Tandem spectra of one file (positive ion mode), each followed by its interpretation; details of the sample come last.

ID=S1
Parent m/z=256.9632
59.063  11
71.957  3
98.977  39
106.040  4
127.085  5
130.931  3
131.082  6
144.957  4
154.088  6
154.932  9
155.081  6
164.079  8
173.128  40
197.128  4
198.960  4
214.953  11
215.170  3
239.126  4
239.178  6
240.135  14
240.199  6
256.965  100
No annotation. RT 62 s.

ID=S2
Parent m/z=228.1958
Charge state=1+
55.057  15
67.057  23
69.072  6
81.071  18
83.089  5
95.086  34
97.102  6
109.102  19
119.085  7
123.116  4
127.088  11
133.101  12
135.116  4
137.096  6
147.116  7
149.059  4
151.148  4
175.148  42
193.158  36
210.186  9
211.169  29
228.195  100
The ion is C13H26NO2+. RT 36 s.
Peak assignments: m/z 95.086 C7H11+; m/z 97.102 C7H13+; m/z 109.102 C8H13+; m/z 119.085 C9H11+; m/z 123.116 C9H15+; m/z 133.101 C10H13+ (loss of C3H13NO2); m/z 135.116 C10H15+ (loss of C3H11NO2); m/z 147.116 C11H15+ (loss of C2H11NO2); m/z 151.148 C11H19+ (loss of C2H7NO2); m/z 175.148 C13H19+ (loss of 2 H2O + NH3); m/z 193.158 C13H21O+ (loss of H2O + NH3); m/z 210.186 C13H24NO+ (loss of H2O); m/z 211.169 C13H23O2+ (loss of NH3); m/z 228.195 precursor

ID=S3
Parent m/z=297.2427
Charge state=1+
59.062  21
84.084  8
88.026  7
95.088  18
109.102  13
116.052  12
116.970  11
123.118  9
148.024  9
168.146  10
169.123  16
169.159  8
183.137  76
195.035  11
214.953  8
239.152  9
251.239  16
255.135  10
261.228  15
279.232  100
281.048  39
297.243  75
The ion is C18H33O3+. RT 52 s.
Peak assignments: m/z 109.102 C8H13+; m/z 123.118 C9H15+; m/z 169.123 C10H17O2+; m/z 169.159 C11H21O+; m/z 183.137 C11H19O2+; m/z 251.239 C17H31O+ (loss of CH2O2); m/z 279.232 C18H31O2+ (loss of H2O); m/z 297.243 precursor

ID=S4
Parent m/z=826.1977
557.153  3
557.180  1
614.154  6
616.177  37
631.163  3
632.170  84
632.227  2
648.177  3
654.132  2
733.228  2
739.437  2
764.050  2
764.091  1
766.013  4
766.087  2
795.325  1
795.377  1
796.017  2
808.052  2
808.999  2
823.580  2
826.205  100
Unassigned. RT 39 s.

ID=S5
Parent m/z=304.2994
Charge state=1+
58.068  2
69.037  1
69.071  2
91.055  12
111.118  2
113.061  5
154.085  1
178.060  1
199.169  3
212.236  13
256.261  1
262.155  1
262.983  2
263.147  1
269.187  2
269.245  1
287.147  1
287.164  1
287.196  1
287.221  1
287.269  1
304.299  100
The ion is C21H38N+. Class: Benzene and substituted derivatives. RT 56 s.
Peak assignments: m/z 91.055 C7H7+; m/z 111.118 C8H15+; m/z 212.236 C14H30N+ (loss of C7H8); m/z 304.299 precursor

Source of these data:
Organism or sample type: Homo sapiens
Run details: method: QTOF positive mode; material: white subcutaneous adipose tissue
Title: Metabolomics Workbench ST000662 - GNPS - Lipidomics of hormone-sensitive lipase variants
